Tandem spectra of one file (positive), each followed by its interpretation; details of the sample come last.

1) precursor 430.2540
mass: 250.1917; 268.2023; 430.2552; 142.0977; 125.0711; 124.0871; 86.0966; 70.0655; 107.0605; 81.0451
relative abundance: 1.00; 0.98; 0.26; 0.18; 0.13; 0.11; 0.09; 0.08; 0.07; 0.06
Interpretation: Ion C20H36N3O7+, likely [M+H]+ of C20H35N3O7; structure open. Estimated probability 0.99. Retention time: 5.0 min.
Annotated peaks: 430.2552: precursor; 268.2023: C14H26N3O2+; 250.1917: C14H24N3O+; 142.0977: C6H12N3O+; 125.0711: C6H9N2O+; 124.0871: C6H10N3+; 107.0605: C6H7N2+; 86.0966: C5H12N+; 81.0451: C4H5N2+; 70.0655: C4H8N+
Structure candidates for C20H35N3O7 [M+H]+, most likely first: CCCCCCCC(=O)NC(COC1OC(CO)C(O)C(O)C1O)Cc1cnc[nH]1 (in silico), p=0.22; none of these, p=0.78

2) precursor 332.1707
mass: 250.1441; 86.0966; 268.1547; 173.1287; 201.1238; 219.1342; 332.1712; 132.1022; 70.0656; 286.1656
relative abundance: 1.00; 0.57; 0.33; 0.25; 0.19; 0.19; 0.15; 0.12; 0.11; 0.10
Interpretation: Ion C15H26NO7+, likely [M+H]+ of C15H25NO7; structure open. Likely class: Carboxylic acids and derivatives. Estimated probability 0.96. Retention time: 5.0 min.
Annotated peaks: 332.1712: precursor; 286.1656: C14H24NO5+; 268.1547: C14H22NO4+; 250.1441: C14H20NO3+; 132.1022: C6H14NO2+; 86.0966: C5H12N+; 70.0656: C4H8N+

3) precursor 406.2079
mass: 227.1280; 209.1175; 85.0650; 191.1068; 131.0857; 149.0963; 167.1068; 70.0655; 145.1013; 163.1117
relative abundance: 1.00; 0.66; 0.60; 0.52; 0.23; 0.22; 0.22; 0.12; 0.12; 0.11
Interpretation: Composition C18H32NO9+; not identified further. Likely class: Fatty Acyls. Estimated probability 1.00. Retention time: 5.1 min.
Annotated peaks: 227.1280: C12H19O4+; 209.1175: C12H17O3+; 191.1068: C12H15O2+; 167.1068: C10H15O2+; 163.1117: C11H15O+; 149.0963: C10H13O+; 145.1013: C11H13+; 131.0857: C10H11+; 85.0650: C5H9O+

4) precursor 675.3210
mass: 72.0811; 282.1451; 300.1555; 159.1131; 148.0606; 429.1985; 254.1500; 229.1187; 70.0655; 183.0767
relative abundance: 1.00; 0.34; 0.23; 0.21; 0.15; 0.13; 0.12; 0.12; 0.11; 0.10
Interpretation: Ion C28H47N6O13+, likely [M+H]+ of C28H46N6O13; structure open. Estimated probability 0.92. Retention time: 5.3 min.
Annotated peaks: 300.1555: C13H22N3O5+; 282.1451: C13H20N3O4+; 254.1500: C12H20N3O3+; 229.1187: C10H17N2O4+; 183.0767: C8H11N2O3+; 159.1131: C7H15N2O2+; 148.0606: C5H10NO4+; 72.0811: C4H10N+; 70.0655: C4H8N+
Structure candidates for C28H46N6O13 [M+H]+, most likely first: CC(=O)NC(C)C(=O)NC(CO)C(=O)NC(C(=O)NC(CCC(=O)O)C(=O)NC(C(=O)NC(CCC(=O)O)C(=O)O)C(C)C)C(C)C (in silico), p=0.15; none of these, p=0.85

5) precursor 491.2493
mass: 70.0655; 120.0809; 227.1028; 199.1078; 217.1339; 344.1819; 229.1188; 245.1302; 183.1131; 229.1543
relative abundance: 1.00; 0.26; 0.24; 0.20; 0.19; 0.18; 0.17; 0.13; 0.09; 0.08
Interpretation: Ion C24H35N4O7+, likely [M+H]+ of C24H34N4O7; structure open. Estimated probability 0.99. Retention time: 5.5 min.
Annotated peaks: 344.1819: C15H26N3O6+; 229.1543: C11H21N2O3+; 229.1188: C10H17N2O4+; 227.1028: C10H15N2O4+; 217.1339: C13H17N2O+; 199.1078: C9H15N2O3+; 183.1131: C9H15N2O2+; 120.0809: C8H10N+; 70.0655: C4H8N+
Structure candidates for C24H34N4O7 [M+H]+, most likely first: CC(C)C(NC(=O)C(CCC(=O)O)NC(=O)C1CCCN1C(=O)C(N)Cc1ccccc1)C(=O)O (in silico), p=0.23; none of these, p=0.77

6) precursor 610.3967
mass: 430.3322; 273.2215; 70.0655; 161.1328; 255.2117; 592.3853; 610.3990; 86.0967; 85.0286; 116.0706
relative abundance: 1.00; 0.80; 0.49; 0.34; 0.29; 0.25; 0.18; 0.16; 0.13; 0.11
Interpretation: Tentative composition C33H56NO9+. Estimated probability 0.88. Retention time: 5.5 min.
Annotated peaks: 610.3990: precursor; 592.3853: C33H54NO8+; 430.3322: C27H44NO3+; 273.2215: C19H29O+; 255.2117: C19H27+; 161.1328: C12H17+; 116.0706: C5H10NO2+; 86.0967: C5H12N+; 85.0286: C4H5O2+; 70.0655: C4H8N+

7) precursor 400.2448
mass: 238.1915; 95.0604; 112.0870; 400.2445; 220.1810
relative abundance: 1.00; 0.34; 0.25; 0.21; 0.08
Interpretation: Ion C19H34N3O6+, likely [M+H]+ of C19H33N3O6; structure open. Estimated probability 0.93. Retention time: 5.6 min.
Annotated peaks: 400.2445: precursor; 238.1915: C13H24N3O+; 220.1810: C13H22N3+; 112.0870: C5H10N3+; 95.0604: C5H7N2+
Structure candidates for C19H33N3O6 [M+H]+, most likely first: CCCCCCCC(=O)NCCc1cncn1C1OC(CO)C(O)C(O)C1O (in silico), p=0.18; none of these, p=0.82

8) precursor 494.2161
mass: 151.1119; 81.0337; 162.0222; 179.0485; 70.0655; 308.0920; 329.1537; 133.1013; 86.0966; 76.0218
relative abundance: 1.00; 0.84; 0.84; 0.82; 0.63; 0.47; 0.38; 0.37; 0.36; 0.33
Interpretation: Ion C20H36N3O9S+, likely [M+H]+ of C20H35N3O9S; structure open. Likely class: Carboxylic acids and derivatives. Estimated probability 0.96. Retention time: 5.6 min.
Annotated peaks: 329.1537: C15H25N2O4S+; 308.0920: C10H18N3O6S+; 162.0222: C5H8NO3S+; 151.1119: C10H15O+; 133.1013: C10H13+; 86.0966: C5H12N+; 81.0337: C5H5O+; 76.0218: C2H6NS+; 70.0655: C4H8N+
Structure candidates for C20H35N3O9S [M+H]+, most likely first: CCCCCC(O)C(O)C(CC=O)SCC(NC(=O)CCC(N)C(=O)O)C(=O)NCC(=O)O (in silico), p=0.12; CCCCCC(O)CC(CC(=O)O)SCC(NC(=O)CCC(N)C(=O)O)C(=O)NCC(=O)O (in silico), p=0.04; none of these, p=0.84

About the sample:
Organism or sample type: Bacteroides thetaiotaomicron
Acquired on: Q Exactive
Study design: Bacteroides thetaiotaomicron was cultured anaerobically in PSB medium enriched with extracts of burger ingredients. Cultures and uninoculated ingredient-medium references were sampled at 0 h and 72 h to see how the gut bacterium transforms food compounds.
Strain: VPI-5482
Medium: PSB
Method: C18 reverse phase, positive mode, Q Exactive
Extract: C18 SPE, methanol-water (1:1)
Time: 0 h
Treatment: Tomato extract
Study: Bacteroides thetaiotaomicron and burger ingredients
